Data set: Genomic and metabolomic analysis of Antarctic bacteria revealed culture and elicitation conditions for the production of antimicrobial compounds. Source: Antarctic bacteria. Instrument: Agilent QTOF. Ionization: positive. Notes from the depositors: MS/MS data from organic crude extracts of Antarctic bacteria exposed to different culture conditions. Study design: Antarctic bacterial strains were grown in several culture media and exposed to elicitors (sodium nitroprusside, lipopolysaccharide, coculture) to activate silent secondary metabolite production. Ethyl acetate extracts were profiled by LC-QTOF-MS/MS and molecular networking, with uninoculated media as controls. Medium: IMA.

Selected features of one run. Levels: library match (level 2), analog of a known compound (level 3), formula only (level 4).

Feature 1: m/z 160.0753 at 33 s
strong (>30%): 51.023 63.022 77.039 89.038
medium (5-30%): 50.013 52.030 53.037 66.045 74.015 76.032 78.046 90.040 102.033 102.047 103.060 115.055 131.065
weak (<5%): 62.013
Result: Composition C10H10NO+; not identified further.
Annotated peaks: 115.055 C9H7+ | 102.033 C7H4N+ | 89.038 C7H5+ | 77.039 C6H5+ | 63.022 C5H3+ | 53.037 C4H5+ | 51.023 C4H3+

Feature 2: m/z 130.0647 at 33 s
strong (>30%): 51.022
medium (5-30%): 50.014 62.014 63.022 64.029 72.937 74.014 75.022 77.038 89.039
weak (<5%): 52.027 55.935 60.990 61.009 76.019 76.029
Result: Level 3: C9H7N | [M+H]+ | Quinoline or isomer | n1cccc2ccccc12.
Annotated peaks: 77.038 C6H5+ | 63.022 C5H3+ | 51.022 C4H3+

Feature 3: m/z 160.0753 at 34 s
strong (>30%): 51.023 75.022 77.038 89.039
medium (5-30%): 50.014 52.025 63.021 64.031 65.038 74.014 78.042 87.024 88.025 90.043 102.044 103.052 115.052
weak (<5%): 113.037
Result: Composition C10H10NO+; not identified further.
Annotated peaks: 113.037 C9H5+ | 89.039 C7H5+ | 77.038 C6H5+ | 65.038 C5H5+ | 63.021 C5H3+ | 51.023 C4H3+

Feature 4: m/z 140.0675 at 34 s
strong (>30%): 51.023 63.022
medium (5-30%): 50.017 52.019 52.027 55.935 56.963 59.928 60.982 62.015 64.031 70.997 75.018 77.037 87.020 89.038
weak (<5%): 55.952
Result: C5H11NNaO2+; most likely C5H11NO2 as [M+Na]+. No structure assigned. Another ion of the same compound would help confirm this.
Annotated peaks: 63.022 C5H3+ | 52.019 C3H2N+ | 51.023 C4H3+

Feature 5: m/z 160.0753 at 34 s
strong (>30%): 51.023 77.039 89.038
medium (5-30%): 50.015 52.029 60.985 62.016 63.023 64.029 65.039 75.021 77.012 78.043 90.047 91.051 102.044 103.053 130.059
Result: Composition C10H10NO+; not identified further.
Annotated peaks: 103.053 C8H7+ | 89.038 C7H5+ | 77.039 C6H5+ | 65.039 C5H5+ | 63.023 C5H3+ | 51.023 C4H3+

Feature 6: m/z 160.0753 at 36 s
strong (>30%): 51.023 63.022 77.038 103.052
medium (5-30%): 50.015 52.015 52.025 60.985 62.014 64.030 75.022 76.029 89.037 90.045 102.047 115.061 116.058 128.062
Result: Composition C10H10NO+; not identified further.
Annotated peaks: 89.037 C7H5+ | 77.038 C6H5+ | 63.022 C5H3+ | 51.023 C4H3+

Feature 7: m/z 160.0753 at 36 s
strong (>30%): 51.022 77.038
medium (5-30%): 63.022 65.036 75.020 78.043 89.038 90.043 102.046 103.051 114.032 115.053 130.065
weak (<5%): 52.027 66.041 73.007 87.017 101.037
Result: Composition C10H10NO+; not identified further.
Annotated peaks: 130.065 C9H8N+ | 115.053 C9H7+ | 101.037 C8H5+ | 89.038 C7H5+ | 77.038 C6H5+ | 63.022 C5H3+ | 51.022 C4H3+

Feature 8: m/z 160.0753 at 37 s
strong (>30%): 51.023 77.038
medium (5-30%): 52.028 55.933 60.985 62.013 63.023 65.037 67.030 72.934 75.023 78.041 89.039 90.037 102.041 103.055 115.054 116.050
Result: Composition C10H10NO+; not identified further.
Annotated peaks: 116.050 C8H6N+ | 115.054 C9H7+ | 103.055 C8H7+ | 89.039 C7H5+ | 77.038 C6H5+ | 65.037 C5H5+ | 63.023 C5H3+ | 51.023 C4H3+

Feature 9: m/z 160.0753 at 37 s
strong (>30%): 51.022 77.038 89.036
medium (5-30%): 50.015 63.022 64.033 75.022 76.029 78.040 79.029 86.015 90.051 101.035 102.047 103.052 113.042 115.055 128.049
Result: Composition C10H10NO+; not identified further.
Annotated peaks: 128.049 C9H6N+ | 115.055 C9H7+ | 77.038 C6H5+ | 63.022 C5H3+ | 51.022 C4H3+

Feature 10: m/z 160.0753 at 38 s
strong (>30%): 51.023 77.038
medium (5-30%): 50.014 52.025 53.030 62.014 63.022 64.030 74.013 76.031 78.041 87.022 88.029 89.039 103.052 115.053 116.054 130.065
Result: Composition C10H10NO+; not identified further.
Annotated peaks: 130.065 C9H8N+ | 115.053 C9H7+ | 89.039 C7H5+ | 77.038 C6H5+ | 63.022 C5H3+ | 51.023 C4H3+

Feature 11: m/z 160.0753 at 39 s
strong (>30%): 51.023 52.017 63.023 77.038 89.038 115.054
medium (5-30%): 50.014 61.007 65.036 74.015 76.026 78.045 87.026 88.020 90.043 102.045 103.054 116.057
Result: Composition C10H10NO+; not identified further.
Annotated peaks: 115.054 C9H7+ | 103.054 C8H7+ | 89.038 C7H5+ | 77.038 C6H5+ | 63.023 C5H3+ | 52.017 C3H2N+ | 51.023 C4H3+

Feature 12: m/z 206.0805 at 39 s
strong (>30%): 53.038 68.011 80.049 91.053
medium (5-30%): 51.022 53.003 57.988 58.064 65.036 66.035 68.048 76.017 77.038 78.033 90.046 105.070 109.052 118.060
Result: Tentative composition C11H12NO3+.
Annotated peaks: 105.070 C8H9+ | 91.053 C7H7+ | 80.049 C5H6N+ | 78.033 C5H4N+ | 77.038 C6H5+ | 68.048 C4H6N+ | 68.011 C3H2NO+ | 66.035 C4H4N+ | 58.064 C3H8N+ | 53.038 C4H5+ | 53.003 C3HO+ | 51.022 C4H3+

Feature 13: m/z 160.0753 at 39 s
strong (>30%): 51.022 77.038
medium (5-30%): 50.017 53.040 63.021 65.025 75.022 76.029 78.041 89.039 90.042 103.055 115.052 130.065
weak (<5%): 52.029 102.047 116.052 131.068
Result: Composition C10H10NO+; not identified further.
Annotated peaks: 130.065 C9H8N+ | 103.055 C8H7+ | 89.039 C7H5+ | 77.038 C6H5+ | 53.040 C4H5+ | 51.022 C4H3+

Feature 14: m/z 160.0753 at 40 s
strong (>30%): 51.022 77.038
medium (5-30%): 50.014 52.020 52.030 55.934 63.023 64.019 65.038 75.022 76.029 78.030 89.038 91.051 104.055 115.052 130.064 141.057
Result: Composition C10H10NO+; not identified further.
Annotated peaks: 130.064 C9H8N+ | 89.038 C7H5+ | 77.038 C6H5+ | 65.038 C5H5+ | 64.019 C4H2N+ | 63.023 C5H3+ | 51.022 C4H3+

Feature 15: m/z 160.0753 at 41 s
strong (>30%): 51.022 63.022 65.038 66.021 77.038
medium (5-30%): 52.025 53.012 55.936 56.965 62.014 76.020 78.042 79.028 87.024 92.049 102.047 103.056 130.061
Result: Composition C10H10NO+; not identified further.
Annotated peaks: 92.049 C6H6N+ | 77.038 C6H5+ | 65.038 C5H5+ | 63.022 C5H3+ | 51.022 C4H3+

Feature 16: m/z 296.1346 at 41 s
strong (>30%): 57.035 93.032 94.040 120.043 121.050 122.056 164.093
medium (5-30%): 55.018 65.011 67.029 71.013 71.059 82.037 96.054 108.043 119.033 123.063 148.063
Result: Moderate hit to N6,N6-Dimethyladenosine, CN(C)c1ncnc2c1ncn2C1OC(CO)C(O)C1O; C12H17N5O4 as [M+H]+. The formula is firmer than the structure.
Annotated peaks: 164.093 C7H10N5+ | 119.033 C4H7O4+ | 108.043 C6H6NO+ | 94.040 C4H4N3+ | 93.032 C6H5O+ | 71.059 C3H7N2+ | 71.013 C3H3O2+ | 67.029 C3H3N2+ | 57.035 C3H5O+ | 55.018 C3H3O+

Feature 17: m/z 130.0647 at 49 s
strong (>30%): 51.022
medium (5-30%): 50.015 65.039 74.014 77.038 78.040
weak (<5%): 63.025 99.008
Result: Level 2: Quinoline | C9H7N | [M+H]+ | c1ccc2ncccc2c1.
Annotated peaks: 77.038 C6H5+ phenyl | 51.022 C4H3+

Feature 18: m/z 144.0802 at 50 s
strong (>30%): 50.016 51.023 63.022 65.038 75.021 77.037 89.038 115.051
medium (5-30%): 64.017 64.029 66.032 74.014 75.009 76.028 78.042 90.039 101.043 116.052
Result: Composition C10H10N+; not identified further.
Annotated peaks: 89.038 C7H5+ | 77.037 C6H5+ | 66.032 C4H4N+ | 65.038 C5H5+ | 64.017 C4H2N+ | 63.022 C5H3+ | 51.023 C4H3+

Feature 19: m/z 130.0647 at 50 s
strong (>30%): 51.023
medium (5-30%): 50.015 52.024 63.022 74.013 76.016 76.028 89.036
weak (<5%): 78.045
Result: Composition C9H8N+; not identified further.
Annotated peaks: 63.022 C5H3+ | 51.023 C4H3+

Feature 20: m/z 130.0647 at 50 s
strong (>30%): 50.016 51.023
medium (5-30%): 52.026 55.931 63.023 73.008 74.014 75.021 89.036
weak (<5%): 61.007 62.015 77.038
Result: [M+H]+ of Quinoline (C9H7N); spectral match. c1ccc2ncccc2c1.
Annotated peaks: 77.038 C6H5+ phenyl | 63.023 C5H3+ | 51.023 C4H3+
